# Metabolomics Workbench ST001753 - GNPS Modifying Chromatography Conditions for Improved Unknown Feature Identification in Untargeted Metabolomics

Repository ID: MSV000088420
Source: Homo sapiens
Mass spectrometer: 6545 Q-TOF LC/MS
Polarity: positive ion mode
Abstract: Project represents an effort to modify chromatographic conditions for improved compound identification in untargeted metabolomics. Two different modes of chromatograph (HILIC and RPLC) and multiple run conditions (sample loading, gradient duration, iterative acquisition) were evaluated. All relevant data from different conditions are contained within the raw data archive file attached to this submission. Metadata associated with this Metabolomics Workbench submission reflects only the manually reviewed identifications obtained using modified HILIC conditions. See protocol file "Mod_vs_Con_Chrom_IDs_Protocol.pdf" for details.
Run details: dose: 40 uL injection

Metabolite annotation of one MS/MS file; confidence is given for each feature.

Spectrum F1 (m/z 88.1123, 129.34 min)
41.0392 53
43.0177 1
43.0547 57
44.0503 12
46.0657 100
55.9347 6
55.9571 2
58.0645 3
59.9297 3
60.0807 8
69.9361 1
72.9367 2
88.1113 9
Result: Tentative composition C5H14N+.
Fragment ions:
  41.0392 C3H5+ (C2H9N lost)
  43.0547 C3H7+ (C2H7N lost)
  44.0503 C2H6N+ (C3H8 lost)
  46.0657 C2H8N+ (C3H6 lost)
  60.0807 C3H10N+ (C2H4 lost)
  88.1113 C5H14N+ (precursor)

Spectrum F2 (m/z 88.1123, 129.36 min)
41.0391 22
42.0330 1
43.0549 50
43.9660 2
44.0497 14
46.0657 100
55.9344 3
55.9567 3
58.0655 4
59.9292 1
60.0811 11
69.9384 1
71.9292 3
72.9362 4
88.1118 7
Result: Tentative composition C5H14N+.
Fragment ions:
  41.0391 C3H5+ (C2H9N lost)
  43.0549 C3H7+ (C2H7N lost)
  44.0497 C2H6N+ (C3H8 lost)
  46.0657 C2H8N+ (C3H6 lost)
  58.0655 C3H8N+ (C2H6 lost)
  60.0811 C3H10N+ (C2H4 lost)
  88.1118 C5H14N+ (precursor)

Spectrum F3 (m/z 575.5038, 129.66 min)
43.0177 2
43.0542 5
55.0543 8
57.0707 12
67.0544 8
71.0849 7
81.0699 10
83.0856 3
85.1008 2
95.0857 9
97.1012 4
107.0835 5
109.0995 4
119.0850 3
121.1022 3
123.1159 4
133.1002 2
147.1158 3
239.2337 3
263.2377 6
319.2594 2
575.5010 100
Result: Ion C37H67O4+, likely [M+H-H2O]+ of C37H68O5; structure open.
Fragment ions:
  43.0177 C2H3O+
  43.0542 C3H7+
  55.0543 C4H7+
  57.0707 C4H9+
  67.0544 C5H7+
  71.0849 C5H11+
  81.0699 C6H9+
  83.0856 C6H11+
  85.1008 C6H13+
  95.0857 C7H11+
  97.1012 C7H13+
  119.0850 C9H11+
  123.1159 C9H15+
  133.1002 C10H13+
  147.1158 C11H15+
  263.2377 C18H31O+
  575.5010 C37H67O4+ (precursor)

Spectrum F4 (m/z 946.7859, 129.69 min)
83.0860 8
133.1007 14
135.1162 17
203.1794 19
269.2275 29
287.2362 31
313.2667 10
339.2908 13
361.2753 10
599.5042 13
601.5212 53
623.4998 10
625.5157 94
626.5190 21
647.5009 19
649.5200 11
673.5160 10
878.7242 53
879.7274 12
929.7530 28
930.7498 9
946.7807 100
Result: Ion formula C61H104NO6+; adduct and structure open. Likely class: Glycerolipids.
Fragment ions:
  83.0860 C6H11+
  133.1007 C10H13+
  135.1162 C10H15+
  203.1794 C15H23+
  287.2362 C20H31O+
  339.2908 C24H37N+•
  361.2753 C26H35N+•
  599.5042 C39H67O4+
  623.4998 C41H67O4+
  625.5157 C41H69O4+
  647.5009 C43H67O4+
  649.5200 C43H69O4+
  673.5160 C45H69O4+
  878.7242 C56H96NO6+ (C5H8 lost)
  930.7498 C60H100NO6+ (CH4 lost)
  946.7807 C61H104NO6+ (precursor)

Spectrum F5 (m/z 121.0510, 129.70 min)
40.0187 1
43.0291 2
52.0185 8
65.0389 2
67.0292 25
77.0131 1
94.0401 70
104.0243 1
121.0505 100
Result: Level 2: Purine | C5H4N4 | [M+H]+ | n1c[nH]c2ncncc12 Isomers are not excluded.
Fragment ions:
  40.0187 C2H2N+ (C3H3N3 lost)
  52.0185 C3H2N+ (C2H3N3 lost)
  67.0292 C3H3N2+ (C2H2N2 lost)
  77.0131 C4HN2+ (CH4N2 lost)
  94.0401 C4H4N3+ (HCN lost)
  121.0505 C5H5N4+ (precursor)
